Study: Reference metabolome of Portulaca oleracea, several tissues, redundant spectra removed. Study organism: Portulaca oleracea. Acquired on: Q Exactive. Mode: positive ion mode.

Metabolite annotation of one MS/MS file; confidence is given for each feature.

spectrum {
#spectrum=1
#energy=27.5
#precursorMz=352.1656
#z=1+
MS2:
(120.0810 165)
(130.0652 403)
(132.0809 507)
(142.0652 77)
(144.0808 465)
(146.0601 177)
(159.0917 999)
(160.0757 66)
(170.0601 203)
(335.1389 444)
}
Neutral formula C20H21N3O3 ([M+H]+); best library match Trp-Phe, SMILES OC(=O)C(Cc1ccccc1)NC(=O)C(N)Cc1c[nH]c2ccccc12.
Annotated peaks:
- 120.0810 = C8H10N+ phenylalanine immonium
- 130.0652 = C9H8N+ indolylmethyl (quinolinium)
- 132.0809 = C9H10N+ from *Cc1c[nH]c2ccccc12
- 142.0652 = C10H8N+
- 144.0808 = C10H10N+
- 146.0601 = C9H8NO+
- 159.0917 = C10H11N2+ tryptophan immonium
- 160.0757 = C10H10NO+ (loss of C10H12N2O2)
- 170.0601 = C11H8NO+ (loss of C9H14N2O2)
- 335.1389 = C20H19N2O3+ (loss of NH3)

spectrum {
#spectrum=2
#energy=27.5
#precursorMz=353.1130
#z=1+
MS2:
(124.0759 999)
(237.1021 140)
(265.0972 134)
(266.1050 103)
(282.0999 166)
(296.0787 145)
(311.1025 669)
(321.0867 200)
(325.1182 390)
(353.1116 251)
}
C19H17N2O5+; most likely C19H16N2O5 as [M+H]+. No structure assigned.
Annotated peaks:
- 124.0759 = C7H10NO+
- 237.1021 = C15H13N2O+ (loss of C4H4O4)
- 265.0972 = C16H13N2O2+ (loss of C3H4O3)
- 266.1050 = C16H14N2O2+•
- 282.0999 = C16H14N2O3+•
- 296.0787 = C16H12N2O4+•
- 311.1025 = C17H15N2O4+ (loss of C2H2O)
- 321.0867 = C18H13N2O4+ (loss of CH4O)
- 325.1182 = C18H17N2O4+ (loss of CO)
- 353.1116 = precursor

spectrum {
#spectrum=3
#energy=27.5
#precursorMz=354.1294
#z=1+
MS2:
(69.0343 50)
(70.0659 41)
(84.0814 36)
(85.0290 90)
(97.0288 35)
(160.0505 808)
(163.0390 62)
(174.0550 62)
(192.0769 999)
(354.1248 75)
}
C15H20N3O7+; most likely C15H19N3O7 as [M+H]+. No structure assigned.
Chance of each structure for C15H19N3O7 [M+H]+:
- COC(=O)Nc1nc2ccccc2n1C1OC(CO)C(O)C(O)C1O (in silico): 0.21
- other: 0.79
Annotated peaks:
- 69.0343 = C4H5O+
- 70.0659 = C4H8N+
- 85.0290 = C4H5O2+
- 160.0505 = C8H6N3O+ (loss of C7H14O6)
- 163.0390 = C9H7O3+ (loss of C6H13N3O4)
- 174.0550 = C10H8NO2+ (loss of C5H12N2O5)
- 192.0769 = C9H10N3O2+ (loss of C6H10O5)

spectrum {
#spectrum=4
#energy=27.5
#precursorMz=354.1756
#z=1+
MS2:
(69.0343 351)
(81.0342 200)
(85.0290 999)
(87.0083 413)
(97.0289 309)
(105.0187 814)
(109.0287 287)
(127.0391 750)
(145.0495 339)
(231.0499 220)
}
C14H28NO9+; most likely C14H24O9 as [M+NH4]+. No structure assigned. Likely class: Fatty Acyls.
Chance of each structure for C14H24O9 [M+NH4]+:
- CC(C)CCOC1OC(COC(=O)CC(=O)O)C(O)C(O)C1O (in silico): 0.07
- CCCCCOC1OC(COC(=O)CC(=O)O)C(O)C(O)C1O (in silico): 0.05
- other: 0.88
Annotated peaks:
- 69.0343 = C4H5O+
- 81.0342 = C5H5O+
- 85.0290 = C4H5O2+
- 87.0083 = C3H3O3+
- 97.0289 = C5H5O2+
- 105.0187 = C3H5O4+
- 109.0287 = C6H5O2+
- 127.0391 = C6H7O3+
- 145.0495 = C6H9O4+

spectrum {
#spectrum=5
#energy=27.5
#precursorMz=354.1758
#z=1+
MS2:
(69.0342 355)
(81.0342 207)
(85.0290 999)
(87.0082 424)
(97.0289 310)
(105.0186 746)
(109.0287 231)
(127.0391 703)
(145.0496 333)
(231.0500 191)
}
C14H28NO9+; most likely C14H24O9 as [M+NH4]+. No structure assigned. Likely class: Fatty Acyls.
Chance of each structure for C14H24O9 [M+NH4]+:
- CC(C)CCOC1OC(COC(=O)CC(=O)O)C(O)C(O)C1O (in silico): 0.07
- CCCCCOC1OC(COC(=O)CC(=O)O)C(O)C(O)C1O (in silico): 0.05
- other: 0.88
Annotated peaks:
- 69.0342 = C4H5O+
- 81.0342 = C5H5O+
- 85.0290 = C4H5O2+
- 87.0082 = C3H3O3+
- 97.0289 = C5H5O2+
- 105.0186 = C3H5O4+
- 109.0287 = C6H5O2+
- 127.0391 = C6H7O3+
- 145.0496 = C6H9O4+

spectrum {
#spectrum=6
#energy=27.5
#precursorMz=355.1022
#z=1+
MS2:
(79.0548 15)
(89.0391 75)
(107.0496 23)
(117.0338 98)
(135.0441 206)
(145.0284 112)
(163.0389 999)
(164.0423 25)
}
[M+H]+ of Chlorogenic Acid (C16H18O9); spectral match. C1(O)C(O)CC(O)(C(=O)O)CC1OC(=O)C=Cc1ccc(O)c(O)c1 Alternative with the same formula: Cryptochlorogenic acid (O=C(C=Cc1ccc(O)c(O)c1)OC1C(O)CC(O)(C(=O)O)CC1O).
Annotated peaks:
- 79.0548 = C6H7+
- 89.0391 = C7H5+
- 107.0496 = C7H7O+
- 117.0338 = C8H5O+
- 135.0441 = C8H7O2+
- 145.0284 = C9H5O2+
- 163.0389 = C9H7O3+ (loss of C7H12O6)

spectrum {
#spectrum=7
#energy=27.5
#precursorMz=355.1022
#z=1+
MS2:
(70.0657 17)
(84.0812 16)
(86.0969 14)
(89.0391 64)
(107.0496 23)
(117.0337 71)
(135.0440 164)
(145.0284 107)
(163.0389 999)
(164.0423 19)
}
Chlorogenic Acid, C16H18O9, [M+H]+, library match (level 2). SMILES O=C(C=Cc1ccc(O)c(O)c1)OC1CC(O)(C(=O)O)CC(O)C1O The isomer Cryptochlorogenic acid (O=C(C=Cc1ccc(O)c(O)c1)OC1C(O)CC(O)(C(=O)O)CC1O) fits about as well. Belongs to Organic oxygen compounds > Organooxygen compounds.
Annotated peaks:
- 89.0391 = C7H5+
- 107.0496 = C7H7O+
- 117.0337 = C8H5O+
- 135.0440 = C8H7O2+
- 145.0284 = C9H5O2+
- 163.0389 = C9H7O3+ (loss of C7H12O6)

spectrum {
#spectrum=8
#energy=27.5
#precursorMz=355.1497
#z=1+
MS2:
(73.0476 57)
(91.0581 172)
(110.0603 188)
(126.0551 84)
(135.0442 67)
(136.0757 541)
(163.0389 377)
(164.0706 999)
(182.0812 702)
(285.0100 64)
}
Ion C16H23N2O7+; neutral C16H22N2O7, RDBE 7; structure open.
Annotated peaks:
- 110.0603 = C6H8NO+
- 126.0551 = C6H8NO2+
- 135.0442 = C8H7O2+
- 136.0757 = C8H10NO+
- 163.0389 = C9H7O3+ (loss of C7H16N2O4)
- 164.0706 = C9H10NO2+ (loss of C7H13NO5)
- 182.0812 = C9H12NO3+ (loss of C7H11NO4)

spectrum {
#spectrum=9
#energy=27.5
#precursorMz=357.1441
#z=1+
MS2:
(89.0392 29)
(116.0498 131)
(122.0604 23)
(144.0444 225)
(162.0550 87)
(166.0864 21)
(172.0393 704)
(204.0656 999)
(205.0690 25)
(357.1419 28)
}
C19H21N2O5+; most likely C19H20N2O5 as [M+H]+. No structure assigned.
Annotated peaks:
- 116.0498 = C8H6N+
- 144.0444 = C9H6NO+
- 162.0550 = C9H8NO2+ (loss of C10H13NO3)
- 172.0393 = C10H6NO2+ (loss of C9H15NO3)
- 204.0656 = C11H10NO3+ (loss of C8H11NO2)
- 357.1419 = precursor

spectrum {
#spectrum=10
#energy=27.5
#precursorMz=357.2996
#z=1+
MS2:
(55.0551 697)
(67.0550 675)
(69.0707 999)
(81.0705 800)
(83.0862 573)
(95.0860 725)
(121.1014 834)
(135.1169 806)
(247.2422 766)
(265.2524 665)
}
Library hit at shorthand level: MG 18:1 | C21H40O4 | [M+H]+.
Annotated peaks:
- 55.0551 = C4H7+
- 67.0550 = C5H7+
- 69.0707 = C5H9+
- 81.0705 = C6H9+
- 83.0862 = C6H11+
- 95.0860 = C7H11+
- 121.1014 = C9H13+
- 135.1169 = C10H15+
- 247.2422 = C18H31+ (loss of C3H10O4)
- 265.2524 = C18H33O+ (loss of C3H8O3)

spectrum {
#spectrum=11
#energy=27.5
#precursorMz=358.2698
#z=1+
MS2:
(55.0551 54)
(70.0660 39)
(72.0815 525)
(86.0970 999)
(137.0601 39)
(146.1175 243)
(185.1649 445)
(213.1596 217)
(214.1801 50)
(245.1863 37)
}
C18H36N3O4+; most likely C18H35N3O4 as [M+H]+. No structure assigned.
Annotated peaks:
- 55.0551 = C4H7+
- 72.0815 = C4H10N+
- 86.0970 = C5H12N+
- 146.1175 = C7H16NO2+
- 185.1649 = C10H21N2O+ (loss of C8H15NO3)
- 213.1596 = C11H21N2O2+ (loss of C7H15NO2)
- 214.1801 = C12H24NO2+ (loss of C6H12N2O2)

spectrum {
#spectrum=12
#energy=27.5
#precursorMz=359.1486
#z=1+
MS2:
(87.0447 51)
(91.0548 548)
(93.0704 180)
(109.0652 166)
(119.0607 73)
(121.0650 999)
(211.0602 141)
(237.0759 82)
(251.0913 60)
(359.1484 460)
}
C20H23O6+; most likely C20H22O6 as [M+H]+. No structure assigned. Likely class: Homoisoflavonoids.
Chance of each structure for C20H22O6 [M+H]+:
- COc1ccccc1CC1COc2c(OC)c(O)c(C)c(OC)c2C1=O (in silico): 0.08
- COc1ccccc1CC1COc2cc(OC)c(OC)c(OC)c2C1=O (in silico): 0.07
- other: 0.85
Annotated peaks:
- 87.0447 = C4H7O2+
- 91.0548 = C7H7+
- 93.0704 = C7H9+
- 109.0652 = C7H9O+
- 121.0650 = C8H9O+
- 211.0602 = C10H11O5+ (loss of C10H12O)
- 237.0759 = C12H13O5+ (loss of C8H10O)
- 251.0913 = C13H15O5+ (loss of C7H8O)
- 359.1484 = precursor

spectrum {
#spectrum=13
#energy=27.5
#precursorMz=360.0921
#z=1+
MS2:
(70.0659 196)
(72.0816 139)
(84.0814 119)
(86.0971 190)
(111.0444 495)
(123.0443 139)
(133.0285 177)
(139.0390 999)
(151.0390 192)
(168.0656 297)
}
Best ion formula, uncertain: C14H18NO10+.
Annotated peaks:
- 70.0659 = C4H8N+
- 72.0816 = C4H10N+
- 84.0814 = C5H10N+
- 86.0971 = C5H12N+
- 111.0444 = C6H7O2+
- 123.0443 = C7H7O2+
- 133.0285 = C8H5O2+
- 139.0390 = C7H7O3+
- 151.0390 = C8H7O3+
- 168.0656 = C8H10NO3+ (loss of C6H8O7)

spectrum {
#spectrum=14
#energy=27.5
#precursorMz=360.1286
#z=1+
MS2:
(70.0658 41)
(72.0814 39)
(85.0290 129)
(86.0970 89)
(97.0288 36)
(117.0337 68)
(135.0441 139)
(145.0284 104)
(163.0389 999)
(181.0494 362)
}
Ion formula C15H22NO9+; adduct and structure open. Likely class: Organooxygen compounds.
Annotated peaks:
- 85.0290 = C4H5O2+
- 117.0337 = C8H5O+
- 135.0441 = C8H7O2+
- 145.0284 = C9H5O2+
- 163.0389 = C9H7O3+ (loss of C6H15NO6)
- 181.0494 = C9H9O4+ (loss of C6H13NO5)

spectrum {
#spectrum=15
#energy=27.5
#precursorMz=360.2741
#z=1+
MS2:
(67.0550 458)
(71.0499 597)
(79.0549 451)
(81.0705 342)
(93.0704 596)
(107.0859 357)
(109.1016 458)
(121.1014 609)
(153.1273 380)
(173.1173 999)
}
C19H38NO5+; most likely C19H34O5 as [M+NH4]+. No structure assigned. Likely class: Fatty Acyls.
Annotated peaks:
- 67.0550 = C5H7+
- 71.0499 = C4H7O+
- 79.0549 = C6H7+
- 81.0705 = C6H9+
- 93.0704 = C7H9+
- 107.0859 = C8H11+
- 109.1016 = C8H13+
- 121.1014 = C9H13+
- 153.1273 = C10H17O+
- 173.1173 = C9H17O3+ (loss of C10H21NO2)

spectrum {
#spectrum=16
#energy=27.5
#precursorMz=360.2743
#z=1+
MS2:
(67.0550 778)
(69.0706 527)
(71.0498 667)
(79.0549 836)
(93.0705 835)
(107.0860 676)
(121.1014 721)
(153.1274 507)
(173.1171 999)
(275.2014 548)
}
Ion formula C19H38NO5+; adduct and structure open.
Annotated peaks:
- 67.0550 = C5H7+
- 69.0706 = C5H9+
- 71.0498 = C4H7O+
- 79.0549 = C6H7+
- 93.0705 = C7H9+
- 107.0860 = C8H11+
- 121.1014 = C9H13+
- 153.1274 = C10H17O+
- 173.1171 = C9H17O3+ (loss of C10H21NO2)
- 275.2014 = C18H27O2+ (loss of CH11NO3)

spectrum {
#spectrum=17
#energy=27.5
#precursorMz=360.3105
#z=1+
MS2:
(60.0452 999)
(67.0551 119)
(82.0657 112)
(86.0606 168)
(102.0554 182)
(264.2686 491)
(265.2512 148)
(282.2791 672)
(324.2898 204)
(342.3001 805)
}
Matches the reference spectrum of Cer 20:0;O3: C20H41NO4, ion [M+H]+.
Annotated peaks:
- 60.0452 = C2H6NO+
- 67.0551 = C5H7+
- 82.0657 = C5H8N+
- 86.0606 = C4H8NO+
- 102.0554 = C4H8NO2+
- 264.2686 = C18H34N+ (loss of C2H8O4)
- 282.2791 = C18H36NO+ (loss of C2H6O3)
- 324.2898 = C20H38NO2+ (loss of 2 H2O)
- 342.3001 = C20H40NO3+ (loss of H2O)

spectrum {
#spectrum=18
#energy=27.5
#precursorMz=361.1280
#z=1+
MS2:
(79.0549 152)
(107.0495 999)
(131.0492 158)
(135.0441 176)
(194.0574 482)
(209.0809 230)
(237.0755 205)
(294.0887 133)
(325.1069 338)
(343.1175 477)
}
C19H21O7+; most likely C19H20O7 as [M+H]+. No structure assigned. Likely class: Homoisoflavonoids.
Chance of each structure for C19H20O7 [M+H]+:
- COc1cc2c(c(OC)c1OC)C(=O)C(O)(Cc1ccc(O)cc1)CO2: 0.07
- COc1cc2c(c(OC)c1OC)C(=O)C(O)(Cc1ccccc1O)CO2 (in silico): 0.06
- other: 0.87
Annotated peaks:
- 79.0549 = C6H7+
- 107.0495 = C7H7O+
- 131.0492 = C9H7O+
- 135.0441 = C8H7O2+
- 194.0574 = C10H10O4+•
- 209.0809 = C11H13O4+ (loss of C8H8O3)
- 237.0755 = C12H13O5+ (loss of C7H8O2)
- 294.0887 = C18H14O4+•
- 325.1069 = C19H17O5+ (loss of 2 H2O)
- 343.1175 = C19H19O6+ (loss of H2O)

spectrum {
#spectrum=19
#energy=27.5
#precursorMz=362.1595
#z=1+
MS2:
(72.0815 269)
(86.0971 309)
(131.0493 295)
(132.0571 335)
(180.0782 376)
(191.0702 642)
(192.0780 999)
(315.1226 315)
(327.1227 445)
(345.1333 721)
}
Ion formula C19H24NO6+; adduct and structure open.
Annotated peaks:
- 131.0493 = C9H7O+
- 132.0571 = C9H8O+•
- 180.0782 = C10H12O3+•
- 191.0702 = C11H11O3+ (loss of C8H13NO3)
- 192.0780 = C11H12O3+•
- 315.1226 = C18H19O5+ (loss of CH5NO)
- 327.1227 = C19H19O5+ (loss of H2O + NH3)
- 345.1333 = C19H21O6+ (loss of NH3)

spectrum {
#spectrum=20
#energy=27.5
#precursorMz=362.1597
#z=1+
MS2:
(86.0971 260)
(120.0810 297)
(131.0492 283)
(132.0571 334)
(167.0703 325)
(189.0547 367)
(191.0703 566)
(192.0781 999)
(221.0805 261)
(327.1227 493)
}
Ion formula C19H24NO6+; adduct and structure open.
Annotated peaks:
- 131.0492 = C9H7O+
- 132.0571 = C9H8O+•
- 167.0703 = C9H11O3+ (loss of C10H13NO3)
- 189.0547 = C11H9O3+ (loss of C8H15NO3)
- 191.0703 = C11H11O3+ (loss of C8H13NO3)
- 192.0781 = C11H12O3+•
- 221.0805 = C12H13O4+ (loss of C7H11NO2)
- 327.1227 = C19H19O5+ (loss of H2O + NH3)

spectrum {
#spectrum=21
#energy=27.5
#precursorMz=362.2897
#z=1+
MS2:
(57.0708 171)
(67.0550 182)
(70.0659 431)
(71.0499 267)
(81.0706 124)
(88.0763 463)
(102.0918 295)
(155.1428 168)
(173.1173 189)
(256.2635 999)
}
Ion formula C19H40NO5+; adduct and structure open.
Annotated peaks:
- 57.0708 = C4H9+
- 67.0550 = C5H7+
- 71.0499 = C4H7O+
- 81.0706 = C6H9+
- 155.1428 = C10H19O+
- 173.1173 = C9H17O3+ (loss of C10H23NO2)
- 256.2635 = C16H34NO+ (loss of C3H6O4)

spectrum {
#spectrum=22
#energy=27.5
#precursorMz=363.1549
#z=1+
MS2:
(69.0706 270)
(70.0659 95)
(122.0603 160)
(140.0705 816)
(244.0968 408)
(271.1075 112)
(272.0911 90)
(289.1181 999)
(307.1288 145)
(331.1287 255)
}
C18H23N2O6+; most likely C18H22N2O6 as [M+H]+. No structure assigned.
Annotated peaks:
- 69.0706 = C5H9+
- 70.0659 = C4H8N+
- 122.0603 = C7H8NO+
- 140.0705 = C7H10NO2+
- 244.0968 = C14H14NO3+ (loss of C4H9NO3)
- 271.1075 = C15H15N2O3+ (loss of C3H8O3)
- 272.0911 = C15H14NO4+ (loss of C3H9NO2)
- 289.1181 = C15H17N2O4+ (loss of C3H6O2)
- 307.1288 = C15H19N2O5+ (loss of C3H4O)
- 331.1287 = C17H19N2O5+ (loss of CH4O)

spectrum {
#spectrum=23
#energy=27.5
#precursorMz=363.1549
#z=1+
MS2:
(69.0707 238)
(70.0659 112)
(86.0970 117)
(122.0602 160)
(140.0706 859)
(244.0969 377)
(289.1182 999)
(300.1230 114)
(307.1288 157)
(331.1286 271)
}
C18H23N2O6+; most likely C18H22N2O6 as [M+H]+. No structure assigned.
Annotated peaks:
- 69.0707 = C5H9+
- 70.0659 = C4H8N+
- 86.0970 = C5H12N+
- 122.0602 = C7H8NO+
- 140.0706 = C7H10NO2+
- 244.0969 = C14H14NO3+ (loss of C4H9NO3)
- 289.1182 = C15H17N2O4+ (loss of C3H6O2)
- 300.1230 = C17H18NO4+ (loss of CH5NO2)
- 307.1288 = C15H19N2O5+ (loss of C3H4O)
- 331.1286 = C17H19N2O5+ (loss of CH4O)

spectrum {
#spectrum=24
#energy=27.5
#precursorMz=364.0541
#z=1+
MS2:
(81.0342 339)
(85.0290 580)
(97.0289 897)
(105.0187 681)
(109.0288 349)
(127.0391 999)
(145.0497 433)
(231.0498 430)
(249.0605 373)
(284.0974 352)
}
Ion formula C9H18NO12S+; adduct and structure open.
Annotated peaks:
- 81.0342 = C5H5O+
- 85.0290 = C4H5O2+
- 97.0289 = C5H5O2+
- 105.0187 = C3H5O4+
- 109.0288 = C6H5O2+
- 127.0391 = C6H7O3+
- 145.0497 = C6H9O4+
- 284.0974 = C9H18NO9+ (loss of SO3)

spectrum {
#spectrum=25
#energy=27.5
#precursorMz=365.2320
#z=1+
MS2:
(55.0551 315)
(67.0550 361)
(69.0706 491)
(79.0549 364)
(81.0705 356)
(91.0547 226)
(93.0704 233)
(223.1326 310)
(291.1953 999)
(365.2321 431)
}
Ion formula C21H33O5+; adduct and structure open.
Annotated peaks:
- 55.0551 = C4H7+
- 67.0550 = C5H7+
- 69.0706 = C5H9+
- 79.0549 = C6H7+
- 81.0705 = C6H9+
- 91.0547 = C7H7+
- 93.0704 = C7H9+
- 223.1326 = C13H19O3+ (loss of C8H14O2)
- 291.1953 = C18H27O3+ (loss of C3H6O2)
- 365.2321 = precursor

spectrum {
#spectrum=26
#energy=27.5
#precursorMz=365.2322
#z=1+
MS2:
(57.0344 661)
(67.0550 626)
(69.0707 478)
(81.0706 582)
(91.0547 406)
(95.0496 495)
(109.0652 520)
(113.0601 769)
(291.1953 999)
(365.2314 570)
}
Ion formula C21H33O5+; adduct and structure open.
Annotated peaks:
- 57.0344 = C3H5O+
- 67.0550 = C5H7+
- 69.0707 = C5H9+
- 81.0706 = C6H9+
- 91.0547 = C7H7+
- 95.0496 = C6H7O+
- 109.0652 = C7H9O+
- 113.0601 = C6H9O2+
- 291.1953 = C18H27O3+ (loss of C3H6O2)
- 365.2314 = precursor

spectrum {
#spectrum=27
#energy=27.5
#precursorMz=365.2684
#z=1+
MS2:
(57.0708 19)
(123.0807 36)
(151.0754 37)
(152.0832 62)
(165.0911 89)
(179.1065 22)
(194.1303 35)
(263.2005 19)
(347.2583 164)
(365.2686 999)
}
Ion formula C22H37O4+; adduct and structure open.
Annotated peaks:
- 57.0708 = C4H9+
- 123.0807 = C8H11O+
- 151.0754 = C9H11O2+
- 152.0832 = C9H12O2+•
- 165.0911 = C10H13O2+
- 179.1065 = C11H15O2+ (loss of C11H22O2)
- 194.1303 = C12H18O2+•
- 263.2005 = C17H27O2+ (loss of C5H10O2)
- 347.2583 = C22H35O3+ (loss of H2O)
- 365.2686 = precursor

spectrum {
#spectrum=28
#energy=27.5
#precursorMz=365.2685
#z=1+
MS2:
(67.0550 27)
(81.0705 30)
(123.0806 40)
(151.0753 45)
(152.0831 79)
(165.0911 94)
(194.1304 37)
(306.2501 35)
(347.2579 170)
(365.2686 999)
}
Ion formula C22H37O4+; adduct and structure open.
Annotated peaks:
- 67.0550 = C5H7+
- 81.0705 = C6H9+
- 123.0806 = C8H11O+
- 151.0753 = C9H11O2+
- 152.0831 = C9H12O2+•
- 165.0911 = C10H13O2+
- 194.1304 = C12H18O2+•
- 347.2579 = C22H35O3+ (loss of H2O)
- 365.2686 = precursor

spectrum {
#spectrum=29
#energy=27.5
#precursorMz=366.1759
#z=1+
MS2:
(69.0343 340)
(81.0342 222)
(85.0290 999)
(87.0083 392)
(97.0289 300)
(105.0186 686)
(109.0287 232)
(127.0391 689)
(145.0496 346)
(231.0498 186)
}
C15H28NO9+; most likely C15H24O9 as [M+NH4]+. No structure assigned.
Chance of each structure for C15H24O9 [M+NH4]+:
- CCC=CCCOC1OC(COC(=O)CC(=O)O)C(O)C(O)C1O: 0.43
- other: 0.57
Annotated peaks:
- 69.0343 = C4H5O+
- 81.0342 = C5H5O+
- 85.0290 = C4H5O2+
- 87.0083 = C3H3O3+
- 97.0289 = C5H5O2+
- 105.0186 = C3H5O4+
- 109.0287 = C6H5O2+
- 127.0391 = C6H7O3+
- 145.0496 = C6H9O4+

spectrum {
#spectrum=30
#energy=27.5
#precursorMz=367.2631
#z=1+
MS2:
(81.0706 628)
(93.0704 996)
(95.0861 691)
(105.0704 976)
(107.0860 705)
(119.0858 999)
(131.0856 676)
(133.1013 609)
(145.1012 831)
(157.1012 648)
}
Ion formula C25H35O2+; adduct and structure open. Likely class: Prenol lipids.
Chance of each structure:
- CC(C=O)=CC=CC=C(C)C=CC=C(C)C=CC1C(C)=CC(O)CC1(C)C as [M+H]+: 0.19
- CC(C=O)=CC=CC=C(C)C=CC=C(C)C=CC1(O)C(C)(C)CCCC1(C)O as [M+H-H2O]+: 0.08
- other: 0.73
Annotated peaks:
- 81.0706 = C6H9+
- 93.0704 = C7H9+
- 95.0861 = C7H11+
- 105.0704 = C8H9+
- 107.0860 = C8H11+
- 119.0858 = C9H11+
- 131.0856 = C10H11+
- 133.1013 = C10H13+
- 145.1012 = C11H13+
- 157.1012 = C12H13+

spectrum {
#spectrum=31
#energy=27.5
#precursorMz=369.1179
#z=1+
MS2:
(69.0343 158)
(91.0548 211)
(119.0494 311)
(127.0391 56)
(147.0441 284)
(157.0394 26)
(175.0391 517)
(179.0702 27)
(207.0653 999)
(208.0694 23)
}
Ion formula C17H21O9+; adduct and structure open.
Chance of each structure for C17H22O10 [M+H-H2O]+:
- COc1cc(C=CC(=O)OC2C(O)C(O)OC(CO)C2O)cc(OC)c1O: 0.06
- Sinapoylhexoside, COc1cc(C=CC(=O)OC2OC(CO)C(O)C(O)C2O)cc(OC)c1O: 0.05
- COc1cc(C=CC(=O)OCC2OC(O)C(O)C(O)C2O)cc(OC)c1O: 0.04
- other: 0.85
Annotated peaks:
- 69.0343 = C4H5O+
- 91.0548 = C7H7+
- 119.0494 = C8H7O+
- 127.0391 = C6H7O3+
- 147.0441 = C9H7O2+
- 175.0391 = C10H7O3+ (loss of C7H14O6)
- 207.0653 = C11H11O4+ (loss of C6H10O5)

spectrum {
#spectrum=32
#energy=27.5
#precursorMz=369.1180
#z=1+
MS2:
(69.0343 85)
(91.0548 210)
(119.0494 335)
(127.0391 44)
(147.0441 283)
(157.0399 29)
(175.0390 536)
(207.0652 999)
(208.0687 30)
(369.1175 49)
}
Ion formula C17H21O9+; adduct and structure open.
Chance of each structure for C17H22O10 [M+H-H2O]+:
- COc1cc(C=CC(=O)OC2C(O)C(O)OC(CO)C2O)cc(OC)c1O: 0.06
- Sinapoylhexoside, COc1cc(C=CC(=O)OC2OC(CO)C(O)C(O)C2O)cc(OC)c1O: 0.05
- COc1cc(C=CC(=O)OCC2OC(O)C(O)C(O)C2O)cc(OC)c1O: 0.04
- other: 0.85
Annotated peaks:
- 69.0343 = C4H5O+
- 91.0548 = C7H7+
- 119.0494 = C8H7O+
- 127.0391 = C6H7O3+
- 147.0441 = C9H7O2+
- 175.0390 = C10H7O3+ (loss of C7H14O6)
- 207.0652 = C11H11O4+ (loss of C6H10O5)
- 369.1175 = precursor

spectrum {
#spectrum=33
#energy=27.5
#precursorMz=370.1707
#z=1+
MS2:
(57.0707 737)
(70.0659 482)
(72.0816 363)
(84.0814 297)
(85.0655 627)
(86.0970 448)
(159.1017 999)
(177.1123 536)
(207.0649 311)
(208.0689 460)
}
Ion formula C14H28NO10+; adduct and structure open.
Annotated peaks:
- 57.0707 = C4H9+
- 85.0655 = C5H9O+
- 159.1017 = C8H15O3+
- 177.1123 = C8H17O4+ (loss of C6H11NO6)
- 207.0649 = C11H11O4+ (loss of C3H17NO6)

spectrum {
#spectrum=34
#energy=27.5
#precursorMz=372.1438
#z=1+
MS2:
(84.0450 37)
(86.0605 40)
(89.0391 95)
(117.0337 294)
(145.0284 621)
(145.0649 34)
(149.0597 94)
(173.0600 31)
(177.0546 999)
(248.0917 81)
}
Ion formula C20H22NO6+; adduct and structure open.
Annotated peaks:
- 86.0605 = C4H8NO+
- 89.0391 = C7H5+
- 117.0337 = C8H5O+
- 145.0284 = C9H5O2+
- 149.0597 = C9H9O2+
- 177.0546 = C10H9O3+ (loss of C10H13NO3)
- 248.0917 = C13H14NO4+ (loss of C7H8O2)

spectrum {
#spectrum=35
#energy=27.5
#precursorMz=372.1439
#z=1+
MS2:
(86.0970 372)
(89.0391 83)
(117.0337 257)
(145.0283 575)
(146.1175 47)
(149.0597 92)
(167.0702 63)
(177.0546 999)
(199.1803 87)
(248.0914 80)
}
C20H22NO6+; most likely C20H21NO6 as [M+H]+. No structure assigned.
Annotated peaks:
- 86.0970 = C5H12N+
- 89.0391 = C7H5+
- 117.0337 = C8H5O+
- 145.0283 = C9H5O2+
- 149.0597 = C9H9O2+
- 167.0702 = C9H11O3+
- 177.0546 = C10H9O3+ (loss of C10H13NO3)
- 248.0914 = C13H14NO4+ (loss of C7H8O2)

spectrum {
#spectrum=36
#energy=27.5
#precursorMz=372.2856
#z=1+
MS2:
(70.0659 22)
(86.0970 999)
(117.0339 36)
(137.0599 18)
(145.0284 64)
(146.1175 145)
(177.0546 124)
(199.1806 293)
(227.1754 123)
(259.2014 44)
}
C19H38N3O4+; most likely C19H37N3O4 as [M+H]+. No structure assigned.
Annotated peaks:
- 86.0970 = C5H12N+
- 145.0284 = C9H5O2+
- 146.1175 = C7H16NO2+
- 177.0546 = C10H9O3+ (loss of C9H29N3O)
- 199.1806 = C11H23N2O+ (loss of C8H15NO3)
- 227.1754 = C12H23N2O2+ (loss of C7H15NO2)
- 259.2014 = C13H27N2O3+ (loss of C6H11NO)

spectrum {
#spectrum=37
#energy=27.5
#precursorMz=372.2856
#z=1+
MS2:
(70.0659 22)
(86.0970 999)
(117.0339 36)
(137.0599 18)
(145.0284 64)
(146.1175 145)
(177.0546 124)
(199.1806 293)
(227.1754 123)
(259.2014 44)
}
C19H38N3O4+; most likely C19H37N3O4 as [M+H]+. No structure assigned.
Annotated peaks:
- 86.0970 = C5H12N+
- 145.0284 = C9H5O2+
- 146.1175 = C7H16NO2+
- 177.0546 = C10H9O3+ (loss of C9H29N3O)
- 199.1806 = C11H23N2O+ (loss of C8H15NO3)
- 227.1754 = C12H23N2O2+ (loss of C7H15NO2)
- 259.2014 = C13H27N2O3+ (loss of C6H11NO)

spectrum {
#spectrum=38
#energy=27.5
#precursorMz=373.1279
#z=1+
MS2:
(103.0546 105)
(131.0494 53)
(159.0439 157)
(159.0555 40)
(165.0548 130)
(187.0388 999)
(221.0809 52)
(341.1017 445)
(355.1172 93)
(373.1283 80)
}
Best ion formula, uncertain: C20H21O7+.
Annotated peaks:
- 103.0546 = C8H7+
- 131.0494 = C9H7O+
- 159.0439 = C10H7O2+
- 165.0548 = C9H9O3+
- 187.0388 = C11H7O3+ (loss of C9H14O4)
- 221.0809 = C12H13O4+ (loss of C8H8O3)
- 341.1017 = C19H17O6+ (loss of CH4O)
- 355.1172 = C20H19O6+ (loss of H2O)
- 373.1283 = precursor
